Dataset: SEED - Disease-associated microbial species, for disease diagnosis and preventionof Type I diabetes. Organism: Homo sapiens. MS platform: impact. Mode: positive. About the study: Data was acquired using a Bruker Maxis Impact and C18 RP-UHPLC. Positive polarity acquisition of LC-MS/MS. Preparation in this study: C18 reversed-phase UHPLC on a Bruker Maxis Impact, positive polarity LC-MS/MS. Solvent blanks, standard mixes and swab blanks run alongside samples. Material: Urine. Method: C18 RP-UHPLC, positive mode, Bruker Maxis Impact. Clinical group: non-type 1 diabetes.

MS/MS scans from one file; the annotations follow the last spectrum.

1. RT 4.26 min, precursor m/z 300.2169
300.2169;0.113 <C16H30NO4+ (precursor)>, 269.1882;0.043, 243.1585;0.072 <C13H23O4+>, 241.1438;0.117 <C13H21O4+>, 235.1679;0.060, 209.1487;0.062, 171.1163;0.047 <C13H15+>, 170.9949;0.048, 159.1181;0.044, 157.1243;0.154, 145.0982;0.049, 144.9809;0.048, 144.1017;0.070 <C7H14NO2+>, 139.1121;0.160 <C9H15O+>, 131.0853;0.053 <C10H11+>, 128.9865;0.042, 123.1159;0.064, 110.9770;0.092, 105.0691;0.042 <C8H9+>, 99.0444;0.338 <C5H7O2+>, 98.9756;0.058, 85.0292;1.000 <C4H5O2+>
2. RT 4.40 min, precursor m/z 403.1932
403.1934;0.474 <C17H32NaO9+ (precursor)>, 332.8979;0.046, 297.1346;0.047, 228.1644;0.090, 227.1617;1.000 <C11H24NaO3+>, 219.0912;0.049, 212.0690;0.047, 199.0197;0.085, 195.1364;0.053 <C10H20NaO2+>, 163.0755;0.123 <C10H11O2+>, 105.0327;0.056 <C7H5O+>
3. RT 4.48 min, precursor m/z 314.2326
314.2324;0.241 <C17H32NO4+ (precursor)>, 255.1581;0.238, 248.0855;0.064, 179.0691;0.051, 157.0497;0.149 <C7H9O4+>, 153.1274;0.071 <C10H17O+>, 150.0629;0.060, 149.0597;0.370 <C9H9O2+>, 144.1019;0.127 <C7H14NO2+>, 109.1011;0.060 <C8H13+>, 105.0338;0.139 <C7H5O+>, 99.0441;0.100 <C5H7O2+>, 86.0325;0.085, 85.0293;1.000 <C4H5O2+>
4. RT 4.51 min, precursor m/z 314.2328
314.2330;0.277 <C17H32NO4+ (precursor)>, 256.1624;0.055, 255.1595;0.226 <C14H23O4+>, 255.1125;0.042, 227.1165;0.095, 171.1376;0.046 <C10H19O2+>, 157.0495;0.186 <C7H9O4+>, 153.1285;0.099, 149.0595;0.421 <C9H9O2+>, 144.1018;0.135 <C7H14NO2+>, 105.0342;0.114 <C7H5O+>, 86.0326;0.043, 85.0295;1.000
5. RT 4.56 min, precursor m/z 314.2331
314.2314;0.221 <C17H32NO4+ (precursor)>, 255.1590;0.191 <C14H23O4+>, 255.1156;0.045, 171.1375;0.065 <C10H19O2+>, 157.0497;0.122 <C7H9O4+>, 153.1273;0.137 <C10H17O+>, 149.0598;0.183 <C9H9O2+>, 144.1021;0.131 <C7H14NO2+>, 135.1186;0.044, 105.0353;0.086, 86.0325;0.062, 85.0292;1.000 <C4H5O2+>
6. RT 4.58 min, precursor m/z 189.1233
189.1235;1.000 <C8H17N2O3+ (precursor)>, 147.0268;0.033, 146.0814;0.409 <C6H12NO3+>, 146.0607;0.064, 143.1184;0.047 <C7H15N2O+>, 128.0676;0.064, 128.0513;0.030, 119.0295;0.032, 113.1080;0.246 <C6H13N2+>, 100.0732;0.041, 98.0847;0.034, 84.0798;0.114, 70.0682;0.072
7. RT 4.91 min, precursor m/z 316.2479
316.2502;0.181 <C17H34NO4+ (precursor)>, 257.1735;0.081, 250.9366;0.114, 234.9631;0.059, 210.1269;0.045, 208.9996;0.058, 176.9360;0.046, 159.0167;0.044, 158.9284;0.067, 155.1410;0.093, 152.9795;0.049, 150.0664;0.055, 149.0594;1.000 <C9H9O2+>, 147.1182;0.055, 144.1017;0.110 <C7H14NO2+>, 133.1028;0.058, 106.0370;0.072, 105.0340;0.358 <C7H5O+>, 98.9770;0.104, 95.0843;0.048, 85.0295;0.760, 84.9613;0.045
8. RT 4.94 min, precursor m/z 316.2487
316.2491;0.220 <C17H34NO4+ (precursor)>, 257.1752;0.085 <C14H25O4+>, 255.2085;0.069, 250.9397;0.154, 234.9562;0.043, 232.9296;0.120, 222.9419;0.054, 216.9520;0.043, 199.1486;0.040 <C15H19+>, 194.9495;0.050, 176.9374;0.142, 158.9296;0.056, 155.1428;0.061 <C10H19O+>, 150.0603;0.067, 149.0600;1.000 <C9H9O2+>, 147.1187;0.042, 145.1045;0.041, 144.1009;0.112, 105.0340;0.363 <C7H5O+>, 98.9754;0.068, 85.0288;0.490 <C4H5O2+>, 84.9604;0.067
9. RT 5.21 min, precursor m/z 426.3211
373.2738;0.103 <C24H37O3+>, 365.1299;0.042, 356.2672;0.290, 355.2635;1.000 <C24H35O2+>, 337.2530;0.048 <C24H33O+>, 255.2110;0.046, 227.1763;0.040, 213.1652;0.074, 199.1485;0.057 <C15H19+>, 177.1281;0.098 <C12H17O+>, 159.1163;0.045 <C12H15+>, 119.0860;0.059 <C9H11+>

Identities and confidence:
1 (300.2169): acylcarnitine; CAR 9:1; C16H29NO4; [M+H]+.
2 (403.1932): C17H32NaO9+; most likely C17H32O9 as [M+Na]+. No structure assigned.
3 (314.2326): Fragments are those of a acylcarnitine. Mass fits CAR 10:1, C17H31NO4, as [M+H]+.
4 (314.2328): [M+H]+ of CAR 10:1, C17H31NO4 (rule-based lipid annotation). The chain is known only by its carbons and double bonds.
5 (314.2331): Level 3: CAR 10:1 | C17H31NO4 | [M+H]+. Double-bond position and branching are not determined.
6 (189.1233): C8H17N2O3+; most likely C8H16N2O3 as [M+H]+. No structure assigned. Confidence 0.97.
Structure candidates for C8H16N2O3 [M+H]+, most likely first: 0.48 2-(2-piperazin-1-ylethoxy)acetic acid, O=C(O)COCCN1CCNCC1 | 0.04 2-hydroxy-1-[4-(2-hydroxyethyl)piperazin-1-yl]ethanone, O=C(CO)N1CCN(CCO)CC1 | 0.48 other
7 (316.2479): Fragments are those of a acylcarnitine. Mass fits CAR 10:0, C17H33NO4, as [M+H]+.
8 (316.2487): Level 3: CAR 10:0 | C17H33NO4 | [M+H]+. The spectrum gives chain length, not branching or attachment site.
9 (426.3211): [M+NH4]+ of C24H40O5: cholic acid, CC(CCC(=O)O)C1CCC2C3C(O)CC4CC(O)CCC4(C)C3CC(O)C12C, or an isomer much like it.
Structure candidates for C24H40O5 [M+NH4]+, most likely first: 0.44 cholic acid, CC(CCC(=O)O)C1CCC2C3C(O)CC4CC(O)CCC4(C)C3CC(O)C12C | 0.10 Muricholic acid, CC(CCC(=O)O)C1CCC2C3C(O)C(O)C4CC(O)CCC4(C)C3CCC12C | 0.07 CC(CCC(=O)O)C1C(O)CC2C3C(O)CC4CCCCC4(C)C3CC(O)C21C | 0.05 CC(CCC(=O)O)C1CC(O)C2C3CCC4CC(O)CCC4(C)C3C(O)CC12C | 0.04 1,3,12-Trihydroxycholan-24-oic acid, CC(CCC(=O)O)C1CCC2C3CCC4CC(O)CC(O)C4(C)C3CC(O)C12C | 0.30 other
